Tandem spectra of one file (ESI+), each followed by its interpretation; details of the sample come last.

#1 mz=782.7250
782.7272 <100> (C48H96NO6+ precursor)
509.4579 <53> (C32H61O4+)
537.4906 <41> (C34H65O4+)
523.4739 <36> (C33H63O4+)
495.4417 <12> (C31H59O4+)
565.5177 <11> (C36H69O4+)
551.5046 <7> (C35H67O4+)
184.0733 <5>
481.4257 <5> (C30H57O4+)
579.5348 <1>
ID: Level 3: TG 45:0 | C48H92O6 | [M+NH4]+. Eluted at 608 s.

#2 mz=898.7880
601.5187 <100> (C39H69O4+)
881.7599 <96> (C57H101O6+)
898.7872 <90> (C57H104NO6+ precursor)
599.5035 <89> (C39H67O4+)
603.5314 <32>
863.7527 <15> (C57H99O5+)
263.2380 <10> (C18H31O+)
339.2910 <8> (C21H39O3+)
895.9189 <7>
337.2750 <6> (C21H37O3+)
ID: triacylglycerol; TG 54:5; C57H100O6; [M+NH4]+. Sum composition; the individual chains are not resolved. Eluted at 611 s.

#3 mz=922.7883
922.7868 <100> (C59H104NO6+ precursor)
601.5208 <45> (C39H69O4+)
575.5056 <29> (C37H67O4+)
905.7627 <29> (C59H101O6+)
623.5061 <24> (C41H67O4+)
603.5367 <24> (C39H71O4+)
625.5217 <21> (C41H69O4+)
577.5209 <17> (C37H69O4+)
649.5220 <15> (C43H69O4+)
339.2908 <6> (C21H39O3+)
ID: [M+NH4]+ of TG 56:7, C59H100O6 (rule-based lipid annotation). Eluted at 612 s.

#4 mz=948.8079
948.8015 <100> (C61H106NO6+ precursor)
603.5349 <29> (C39H71O4+)
601.5189 <25> (C39H69O4+)
649.5193 <18> (C43H69O4+)
931.7759 <15> (C61H103O6+)
627.5351 <9> (C41H71O4+)
651.5353 <8> (C43H71O4+)
625.5203 <4> (C41H69O4+)
675.5316 <4> (C45H71O4+)
575.5019 <3> (C37H67O4+)
ID: triacylglycerol; TG 58:8; C61H102O6; [M+NH4]+. Eluted at 614 s.

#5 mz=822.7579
549.4868 <100> (C35H65O4+)
523.4708 <89> (C33H63O4+)
577.5178 <81> (C37H69O4+)
822.7555 <58> (C51H100NO6+ precursor)
551.5039 <44> (C35H67O4+)
521.4572 <10> (C33H61O4+)
805.7317 <8> (C51H97O6+)
605.5518 <7> (C39H73O4+)
820.1332 <4>
239.2362 <4>
ID: [M+NH4]+ of TG 48:1, C51H96O6 (rule-based lipid annotation). Eluted at 616 s.

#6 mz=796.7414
523.4731 <100> (C33H63O4+)
796.7413 <84> (C49H98NO6+ precursor)
551.5049 <51> (C35H67O4+)
495.4416 <21> (C31H59O4+)
579.5358 <15> (C37H71O4+)
607.5645 <1>
239.2372 <1>
ID: Lipid: TG 46:0 (C49H94O6, [M+NH4]+). Eluted at 618 s.

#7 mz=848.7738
549.4855 <100> (C35H65O4+)
575.5013 <95> (C37H67O4+)
577.5159 <73>
551.5016 <67> (C35H67O4+)
848.7690 <63> (C53H102NO6+ precursor)
603.5326 <56> (C39H71O4+)
831.7444 <21> (C53H99O6+)
547.4724 <8> (C35H63O4+)
313.2733 <7> (C19H37O3+)
846.0635 <7>
ID: Lipid: TG 50:2 (C53H98O6, [M+NH4]+). Eluted at 619 s.

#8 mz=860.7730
860.7730 <100> (C54H102NO6+ precursor)
563.5039 <20> (C36H67O4+)
561.4877 <17> (C36H65O4+)
587.5065 <15> (C38H67O4+)
603.5370 <14> (C39H71O4+)
575.5033 <12> (C37H67O4+)
601.5184 <11> (C39H69O4+)
842.8401 <10>
565.5176 <7> (C36H69O4+)
573.4891 <5> (C37H65O4+)
ID: Level 3: TG 51:3 | C54H98O6 | [M+NH4]+. Eluted at 619 s.

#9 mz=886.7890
886.7866 <100> (C56H104NO6+ precursor)
589.5203 <39> (C38H69O4+)
599.5043 <24> (C39H67O4+)
587.5045 <20> (C38H67O4+)
869.7620 <17> (C56H101O6+)
601.5197 <15> (C39H69O4+)
591.5343 <11> (C38H71O4+)
868.8529 <8>
613.5219 <5> (C40H69O4+)
575.5004 <4>
ID: [M+NH4]+ of TG 53:4, C56H100O6 (rule-based lipid annotation). Eluted at 619 s.

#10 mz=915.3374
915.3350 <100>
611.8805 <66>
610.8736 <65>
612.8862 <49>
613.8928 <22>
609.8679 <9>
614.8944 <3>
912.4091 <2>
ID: Unknown. Eluted at 624 s.

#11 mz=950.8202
950.8184 <100> (C61H108NO6+ precursor)
603.5349 <21> (C39H71O4+)
651.5366 <13> (C43H71O4+)
933.7925 <13> (C61H105O6+)
629.5512 <7> (C41H73O4+)
577.5178 <7> (C37H69O4+)
649.5192 <5> (C43H69O4+)
653.5529 <5> (C43H73O4+)
677.5524 <5> (C45H73O4+)
339.2839 <2>
ID: Level 3: TG 58:7 | C61H104O6 | [M+NH4]+. Sum composition; the individual chains are not resolved. Eluted at 625 s.

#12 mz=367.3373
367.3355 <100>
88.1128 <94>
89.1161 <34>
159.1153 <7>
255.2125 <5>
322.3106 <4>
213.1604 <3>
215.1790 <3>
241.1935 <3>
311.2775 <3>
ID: No annotation. Eluted at 628 s.

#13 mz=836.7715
836.7734 <100> (C52H102NO6+ precursor)
563.5045 <35> (C36H67O4+)
537.4893 <24> (C34H65O4+)
577.5196 <18> (C37H69O4+)
551.5015 <11> (C35H67O4+)
579.5354 <6> (C37H71O4+)
549.4923 <6>
565.5229 <5>
591.5381 <4> (C38H71O4+)
535.4707 <4> (C34H63O4+)
ID: [M+NH4]+ of TG 49:1, C52H98O6 (rule-based lipid annotation). Eluted at 628 s.

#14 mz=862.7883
862.7866 <100> (C54H104NO6+ precursor)
563.5040 <69> (C36H67O4+)
589.5203 <62> (C38H69O4+)
565.5204 <41> (C36H69O4+)
575.5049 <38> (C37H67O4+)
577.5201 <38> (C37H69O4+)
603.5367 <31> (C39H71O4+)
591.5353 <10> (C38H71O4+)
561.4883 <9> (C36H65O4+)
845.7606 <5> (C54H101O6+)
ID: [M+NH4]+ of TG 51:2, C54H100O6 (rule-based lipid annotation). Sum composition; the individual chains are not resolved. Eluted at 629 s.

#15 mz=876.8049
577.5189 <100> (C37H69O4+)
603.5342 <83> (C39H71O4+)
876.8032 <60> (C55H106NO6+ precursor)
859.7778 <22> (C55H103O6+)
575.5056 <11> (C37H67O4+)
579.4607 <10> (C35H63O6+)
605.5391 <9>
265.2530 <8> (C18H33O+)
578.9078 <8>
579.0952 <7>
ID: Lipid: TG 52:2 (C55H102O6, [M+NH4]+). Sum composition; the individual chains are not resolved. Eluted at 631 s.

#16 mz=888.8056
888.8043 <100> (C56H106NO6+ precursor)
589.5206 <37> (C38H69O4+)
591.5363 <32> (C38H71O4+)
601.5212 <29> (C39H69O4+)
603.5367 <11> (C39H71O4+)
615.5360 <9> (C40H71O4+)
575.5067 <6> (C37H67O4+)
871.7788 <6> (C56H103O6+)
870.8615 <5>
587.5028 <4> (C38H67O4+)
ID: Level 3: TG 53:3 | C56H102O6 | [M+NH4]+. Sum composition; the individual chains are not resolved. Eluted at 631 s.

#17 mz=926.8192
926.8188 <100> (C59H108NO6+ precursor)
605.5513 <51> (C39H73O4+)
627.5359 <28> (C41H71O4+)
625.5201 <22> (C41H69O4+)
909.7943 <22> (C59H105O6+)
603.5370 <15> (C39H71O4+)
653.5524 <11> (C43H73O4+)
577.5214 <9> (C37H69O4+)
287.2375 <7> (C20H31O+)
339.2906 <5> (C21H39O3+)
ID: Level 3: TG 56:5 | C59H104O6 | [M+NH4]+. Eluted at 632 s.

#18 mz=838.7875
838.7891 <100> (C52H104NO6+ precursor)
565.5201 <60> (C36H69O4+)
551.5039 <29> (C35H67O4+)
537.4874 <19> (C34H65O4+)
579.5354 <16> (C37H71O4+)
593.5493 <3> (C38H73O4+)
239.2379 <1>
ID: Level 3: TG 49:0 | C52H100O6 | [M+NH4]+. Only the total of carbons and double bonds is known. Eluted at 639 s.

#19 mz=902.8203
603.5339 <100> (C39H71O4+)
902.8174 <95> (C57H108NO6+ precursor)
601.5190 <68> (C39H69O4+)
605.5491 <63> (C39H73O4+)
885.7925 <25> (C57H105O6+)
629.5524 <16> (C41H73O4+)
577.5197 <9> (C37H69O4+)
575.5040 <5> (C37H67O4+)
579.5359 <4> (C37H71O4+)
867.7830 <4> (C57H103O5+)
ID: [M+NH4]+ of TG 54:3, C57H104O6 (rule-based lipid annotation). Only the total of carbons and double bonds is known. Eluted at 639 s.

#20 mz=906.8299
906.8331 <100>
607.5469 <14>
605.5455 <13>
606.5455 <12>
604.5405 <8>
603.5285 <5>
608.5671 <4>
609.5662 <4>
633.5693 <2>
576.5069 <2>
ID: Unassigned. Eluted at 639 s.

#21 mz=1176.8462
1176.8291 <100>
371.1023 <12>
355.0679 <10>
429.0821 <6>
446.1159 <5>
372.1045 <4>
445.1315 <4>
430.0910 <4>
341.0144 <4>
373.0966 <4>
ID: No confident match or formula. Eluted at 640 s.

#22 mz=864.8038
864.8029 <100> (C54H106NO6+ precursor)
591.5360 <38> (C38H71O4+)
565.5217 <32> (C36H69O4+)
577.5209 <25> (C37H69O4+)
563.5046 <12> (C36H67O4+)
605.5522 <7> (C39H73O4+)
579.5349 <6> (C37H71O4+)
551.5029 <6> (C35H67O4+)
593.5478 <2> (C38H73O4+)
619.5636 <1>
ID: triacylglycerol; TG 51:1; C54H102O6; [M+NH4]+. Eluted at 642 s.

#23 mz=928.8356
928.8329 <100> (C59H110NO6+ precursor)
605.5516 <21> (C39H73O4+)
629.5516 <19> (C41H73O4+)
627.5363 <18> (C41H71O4+)
911.8092 <13> (C59H107O6+)
631.5673 <9> (C41H75O4+)
655.5670 <7> (C43H75O4+)
579.5352 <6> (C37H71O4+)
603.5361 <4> (C39H71O4+)
599.5059 <4> (C39H67O4+)
ID: Lipid: TG 56:4 (C59H106O6, [M+NH4]+). Only the total of carbons and double bonds is known. Eluted at 643 s.

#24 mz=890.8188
890.8203 <100> (C56H108NO6+ precursor)
591.5375 <45> (C38H71O4+)
603.5369 <26> (C39H71O4+)
617.5532 <14> (C40H73O4+)
577.5204 <12> (C37H69O4+)
589.5201 <12> (C38H69O4+)
593.5518 <10> (C38H73O4+)
605.5516 <5> (C39H73O4+)
575.5058 <2> (C37H67O4+)
873.7972 <2>
ID: [M+NH4]+ of TG 53:2, C56H104O6 (rule-based lipid annotation). Eluted at 644 s.

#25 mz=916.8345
916.8359 <100> (C58H110NO6+ precursor)
617.5521 <28> (C40H73O4+)
603.5352 <17> (C39H71O4+)
619.5666 <12> (C40H75O4+)
601.5181 <8> (C39H69O4+)
615.5358 <7> (C40H71O4+)
898.8939 <5>
899.8107 <4> (C58H107O6+)
629.5541 <4> (C41H73O4+)
643.5656 <2> (C42H75O4+)
ID: [M+NH4]+ of TG 55:3, C58H106O6 (rule-based lipid annotation). Sum composition; the individual chains are not resolved. Eluted at 644 s.

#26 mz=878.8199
605.5505 <100> (C39H73O4+)
577.5195 <96> (C37H69O4+)
579.5345 <94> (C37H71O4+)
878.8207 <88> (C55H108NO6+ precursor)
861.7957 <8> (C55H105O6+)
551.5054 <6> (C35H67O4+)
876.0179 <6>
607.5629 <5>
265.2533 <4> (C18H33O+)
239.2376 <3>
ID: Level 3: TG 52:1 | C55H104O6 | [M+NH4]+. Eluted at 647 s.

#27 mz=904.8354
605.5493 <100> (C39H73O4+)
904.8346 <92> (C57H110NO6+ precursor)
603.5342 <91> (C39H71O4+)
607.5642 <41> (C39H75O4+)
631.5671 <25> (C41H75O4+)
577.5199 <14> (C37H69O4+)
575.5051 <12> (C37H67O4+)
887.8099 <12> (C57H107O6+)
901.9404 <5>
265.2533 <4> (C18H33O+)
ID: triacylglycerol; TG 54:2; C57H106O6; [M+NH4]+. Eluted at 649 s.

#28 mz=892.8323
892.8328 <100> (C56H110NO6+ precursor)
591.5347 <24> (C38H71O4+)
593.5487 <21> (C38H73O4+)
605.5488 <17> (C39H73O4+)
619.5645 <12> (C40H75O4+)
579.5346 <5> (C37H71O4+)
577.5186 <4> (C37H69O4+)
607.5637 <2> (C39H75O4+)
551.5051 <1> (C35H67O4+)
563.5052 <1> (C36H67O4+)
ID: Lipid: TG 53:1 (C56H106O6, [M+NH4]+). Only the total of carbons and double bonds is known. Eluted at 656 s.

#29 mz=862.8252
862.8160 <100> (C55H108NO5+ precursor)
589.5552 <76> (C39H73O3+)
563.5390 <49> (C37H71O3+)
565.5532 <41>
845.8033 <14>
577.5195 <12>
575.5042 <10>
561.5296 <6>
603.5303 <6>
591.5727 <5>
ID: C55H104O5, seen as [M+NH4]+: TG O-52:2. Belongs to ether triacylglycerol. Eluted at 657 s.

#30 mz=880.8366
579.5344 <100> (C37H71O4+)
880.8328 <99> (C55H110NO6+ precursor)
607.5660 <72> (C39H75O4+)
551.5036 <10> (C35H67O4+)
593.5495 <5> (C38H73O4+)
635.5974 <3>
523.4699 <2>
878.0195 <2>
267.2682 <1>
ID: Level 3: TG 52:0 | C55H106O6 | [M+NH4]+. Only the total of carbons and double bonds is known. Eluted at 659 s.

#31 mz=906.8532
906.8487 <100> (C57H112NO6+ precursor)
605.5506 <64> (C39H73O4+)
607.5664 <43> (C39H75O4+)
633.5826 <12> (C41H77O4+)
577.5195 <10> (C37H69O4+)
549.4901 <2>
579.5328 <2>
889.8295 <1>
635.5979 <1>
661.6169 <1>
ID: Level 3: TG 54:1 | C57H108O6 | [M+NH4]+. Sum composition; the individual chains are not resolved. Eluted at 662 s.

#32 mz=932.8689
932.8657 <100> (C59H114NO6+ precursor)
633.5836 <34> (C41H77O4+)
635.5996 <24> (C41H79O4+)
603.5364 <24> (C39H71O4+)
659.5989 <21> (C43H79O4+)
575.5050 <19> (C37H67O4+)
631.5678 <16> (C41H75O4+)
605.5532 <6> (C39H73O4+)
577.5203 <3> (C37H69O4+)
915.8348 <2> (C59H111O6+)
ID: triacylglycerol; TG 56:2; C59H110O6; [M+NH4]+. Only the total of carbons and double bonds is known. Eluted at 662 s.

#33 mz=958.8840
958.8825 <100> (C61H116NO6+ precursor)
601.5204 <24> (C39H69O4+)
659.5989 <24> (C43H79O4+)
661.6140 <22> (C43H81O4+)
941.8518 <5> (C61H113O6+)
685.6151 <2> (C45H81O4+)
573.4883 <2> (C37H65O4+)
603.5346 <2> (C39H71O4+)
657.5811 <2> (C43H77O4+)
663.6312 <1> (C43H83O4+)
ID: [M+NH4]+ of TG 58:3, C61H112O6 (rule-based lipid annotation). Eluted at 665 s.

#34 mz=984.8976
984.8970 <100> (C63H118NO6+ precursor)
687.6289 <25> (C45H83O4+)
599.5032 <16> (C39H67O4+)
967.8727 <10> (C63H115O6+)
685.6122 <5> (C45H81O4+)
689.6462 <3> (C45H85O4+)
601.5182 <2> (C39H69O4+)
899.8049 <1> (C58H107O6+)
949.8636 <1>
661.6100 <1>
ID: triacylglycerol; TG 60:4; C63H114O6; [M+NH4]+. Only the total of carbons and double bonds is known. Eluted at 666 s.

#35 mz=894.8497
894.8514 <100> (C56H112NO6+ precursor)
607.5645 <46> (C39H75O4+)
579.5369 <23> (C37H71O4+)
593.5545 <4>
621.5818 <4> (C40H77O4+)
649.6046 <2>
551.4995 <2>
523.4628 <2>
597.4899 <1>
859.7280 <1>
ID: Lipid: TG 53:0 (C56H108O6, [M+NH4]+). Sum composition; the individual chains are not resolved. Eluted at 668 s.

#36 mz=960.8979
960.8984 <100> (C61H118NO6+ precursor)
661.6151 <15> (C43H81O4+)
663.6294 <14> (C43H83O4+)
687.6294 <13> (C45H83O4+)
603.5349 <12> (C39H71O4+)
575.5042 <12> (C37H67O4+)
659.5975 <5> (C43H79O4+)
689.6456 <1> (C45H85O4+)
577.5168 <1> (C37H69O4+)
943.8716 <1> (C61H115O6+)
ID: Lipid: TG 58:2 (C61H114O6, [M+NH4]+). Only the total of carbons and double bonds is known. Eluted at 678 s.

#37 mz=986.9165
986.9141 <100> (C63H120NO6+ precursor)
601.5168 <18> (C39H69O4+)
687.6304 <15> (C45H83O4+)
689.6393 <15>
969.8847 <2> (C63H117O6+)
685.6079 <2>
691.6554 <1>
713.6497 <1>
573.4831 <1>
575.5106 <1>
ID: Lipid: TG 60:3 (C63H116O6, [M+NH4]+). Only the total of carbons and double bonds is known. Eluted at 680 s.

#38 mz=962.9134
962.9120 <100> (C61H120NO6+ precursor)
663.6293 <29> (C43H83O4+)
689.6454 <22> (C45H85O4+)
577.5190 <20> (C37H69O4+)
661.6140 <18> (C43H81O4+)
605.5506 <17> (C39H73O4+)
633.5809 <2> (C41H77O4+)
945.8881 <1>
959.8382 <1>
579.5354 <1>
ID: Lipid: TG 58:1 (C61H116O6, [M+NH4]+). Eluted at 687 s.

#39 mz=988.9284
988.9305 <100> (C63H122NO6+ precursor)
689.6467 <32> (C45H85O4+)
603.5364 <22> (C39H71O4+)
691.6619 <8> (C45H87O4+)
687.6290 <7> (C45H83O4+)
715.6614 <3> (C47H87O4+)
575.5044 <3> (C37H67O4+)
631.5692 <2> (C41H75O4+)
971.9064 <1>
659.5994 <1>
ID: [M+NH4]+ of TG 60:2, C63H118O6 (rule-based lipid annotation). Only the total of carbons and double bonds is known. Eluted at 692 s.

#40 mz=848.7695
848.7678 <100> (C53H102NO6+ precursor)
575.5029 <26> (C37H67O4+)
549.4876 <18> (C35H65O4+)
551.5038 <10> (C35H67O4+)
577.5203 <9> (C37H69O4+)
603.5334 <5> (C39H71O4+)
831.7454 <1> (C53H99O6+)
547.4728 <1>
574.4843 <1>
ID: Level 3: TG 50:2 | C53H98O6 | [M+NH4]+. Only the total of carbons and double bonds is known. Eluted at 744 s.

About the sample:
Study design: Tibialis anterior muscle from wild type mice and mdx/mTR mice, a model of muscular dystrophy, was profiled by metabolomics and shotgun lipidomics. The two genotype groups (6 mice each) are compared.
Method: positive mode
Run type: pooled QC
Title: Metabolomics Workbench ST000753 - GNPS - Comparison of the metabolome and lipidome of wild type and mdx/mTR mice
Keywords: Metabolomics Workbench, ST000753, MS analysis
MassIVE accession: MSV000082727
